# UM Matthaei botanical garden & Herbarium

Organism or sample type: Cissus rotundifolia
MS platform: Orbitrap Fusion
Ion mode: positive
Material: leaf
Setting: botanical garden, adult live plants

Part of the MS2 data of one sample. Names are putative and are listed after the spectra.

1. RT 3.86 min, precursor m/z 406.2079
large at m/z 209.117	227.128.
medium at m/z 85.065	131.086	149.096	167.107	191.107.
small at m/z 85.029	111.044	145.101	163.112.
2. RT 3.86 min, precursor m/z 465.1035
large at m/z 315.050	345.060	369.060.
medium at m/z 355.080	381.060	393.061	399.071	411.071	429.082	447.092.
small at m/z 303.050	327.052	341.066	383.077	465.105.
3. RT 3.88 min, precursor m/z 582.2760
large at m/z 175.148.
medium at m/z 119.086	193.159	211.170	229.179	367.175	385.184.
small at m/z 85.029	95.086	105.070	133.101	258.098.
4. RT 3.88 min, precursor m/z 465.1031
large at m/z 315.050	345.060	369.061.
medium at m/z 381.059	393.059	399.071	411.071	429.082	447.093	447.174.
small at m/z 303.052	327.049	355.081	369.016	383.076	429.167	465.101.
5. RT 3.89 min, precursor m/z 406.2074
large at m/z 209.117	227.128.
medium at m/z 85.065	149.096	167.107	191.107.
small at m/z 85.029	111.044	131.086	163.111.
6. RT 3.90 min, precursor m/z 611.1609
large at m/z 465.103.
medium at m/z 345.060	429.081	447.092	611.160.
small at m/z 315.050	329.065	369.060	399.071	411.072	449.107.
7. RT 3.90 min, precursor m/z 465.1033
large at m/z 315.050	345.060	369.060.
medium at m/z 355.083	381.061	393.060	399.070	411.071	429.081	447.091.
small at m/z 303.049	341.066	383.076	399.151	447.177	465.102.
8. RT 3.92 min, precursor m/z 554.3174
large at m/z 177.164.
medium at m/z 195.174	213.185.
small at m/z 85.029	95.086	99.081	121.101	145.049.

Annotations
1 (406.2079): Putatively 12:4+3O fatty acyl hexoside (C18H28O9, [M+NH4]+): O=C(O)CC1CCC(=O)C1CC=CCCOC1OC(CO)C(O)C(O)C1O Stereochemistry is not determined. Belongs to Lipids and lipid-like molecules / Fatty Acyls.
Peak assignments: 85.029: C4H5O2+ | 85.065: C5H9O+ | 111.044: C6H7O2+ | 131.086: C10H11+ | 145.101: C11H13+ | 149.096: C10H13O+ | 163.112: C11H15O+ | 167.107: C10H15O2+ | 191.107: C12H15O2+ | 209.117: C12H17O3+ loss of C6H15NO6 | 227.128: C12H19O4+ loss of C6H13NO5
2 (465.1035): Ion formula C21H21O12+; adduct and structure open. Estimated probability 1.00.
Peak assignments: 303.050: C15H11O7+ loss of C6H10O5 | 315.050: C16H11O7+ loss of C5H10O5 | 327.052: C17H11O7+ loss of C4H10O5 | 341.066: C18H13O7+ loss of C3H8O5 | 345.060: C17H13O8+ loss of C4H8O4 | 355.080: C19H15O7+ loss of C2H6O5 | 369.060: C19H13O8+ loss of C2H8O4 | 381.060: C20H13O8+ loss of CH8O4 | 383.077: C20H15O8+ loss of CH6O4 | 393.061: C21H13O8+ loss of H8O4 | 399.071: C20H15O9+ loss of CH6O3 | 411.071: C21H15O9+ loss of 3 H2O | 429.082: C21H17O10+ loss of 2 H2O | 447.092: C21H19O11+ loss of H2O | 465.105: C21H21O12+ precursor
3 (582.2760): C25H44NO14+; most likely C25H40O14 as [M+NH4]+. No structure assigned. Estimated probability 0.97.
Peak assignments: 85.029: C4H5O2+ | 95.086: C7H11+ | 105.070: C8H9+ | 119.086: C9H11+ | 133.101: C10H13+ | 175.148: C13H19+ | 193.159: C13H21O+ | 211.170: C13H23O2+ | 229.179: C13H25O3+ | 258.098: C11H16NO6+
4 (465.1031): Ion formula C21H21O12+; adduct and structure open.
Peak assignments: 315.050: C16H11O7+ loss of C5H10O5 | 345.060: C17H13O8+ loss of C4H8O4 | 355.081: C19H15O7+ loss of C2H6O5 | 369.061: C19H13O8+ loss of C2H8O4 | 383.076: C20H15O8+ loss of CH6O4 | 399.071: C20H15O9+ loss of CH6O3 | 411.071: C21H15O9+ loss of 3 H2O | 429.082: C21H17O10+ loss of 2 H2O | 447.093: C21H19O11+ loss of H2O | 465.101: C21H21O12+ precursor
5 (406.2074): [M+NH4]+, C18H28O9, O=C(O)CC1CCC(=O)C1CC=CCCOC1OC(CO)C(O)C(O)C1O, 12:4+3O fatty acyl hexoside [level 2] Stereochemistry is not determined. Class: Fatty Acyls.
Peak assignments: 85.029: C4H5O2+ | 85.065: C5H9O+ | 111.044: C6H7O2+ | 131.086: C10H11+ | 149.096: C10H13O+ | 163.111: C11H15O+ | 167.107: C10H15O2+ | 191.107: C12H15O2+ | 209.117: C12H17O3+ loss of C6H15NO6 | 227.128: C12H19O4+ loss of C6H13NO5
6 (611.1609): Tentative composition C27H31O16+. Estimated probability 0.66.
Peak assignments: 315.050: C16H11O7+ | 329.065: C17H13O7+ | 345.060: C17H13O8+ | 369.060: C19H13O8+ | 399.071: C20H15O9+ | 429.081: C21H17O10+ loss of C6H14O6 | 447.092: C21H19O11+ loss of C6H12O5 | 449.107: C21H21O11+ loss of C6H10O5 | 465.103: C21H21O12+ loss of C6H10O4 | 611.160: C27H31O16+ precursor
7 (465.1033): Ion formula C21H21O12+; adduct and structure open. Estimated probability 1.00.
Peak assignments: 303.049: C15H11O7+ loss of C6H10O5 | 315.050: C16H11O7+ loss of C5H10O5 | 341.066: C18H13O7+ loss of C3H8O5 | 345.060: C17H13O8+ loss of C4H8O4 | 355.083: C19H15O7+ loss of C2H6O5 | 369.060: C19H13O8+ loss of C2H8O4 | 381.061: C20H13O8+ loss of CH8O4 | 383.076: C20H15O8+ loss of CH6O4 | 393.060: C21H13O8+ loss of H8O4 | 399.070: C20H15O9+ loss of CH6O3 | 411.071: C21H15O9+ loss of 3 H2O | 429.081: C21H17O10+ loss of 2 H2O | 447.091: C21H19O11+ loss of H2O | 465.102: C21H21O12+ precursor
8 (554.3174): C25H48NO12+; most likely C25H44O12 as [M+NH4]+. No structure assigned.
Peak assignments: 85.029: C4H5O2+ | 95.086: C7H11+ | 99.081: C6H11O+ | 121.101: C9H13+ | 145.049: C6H9O4+ | 177.164: C13H21+ | 195.174: C13H23O+ | 213.185: C13H25O2+
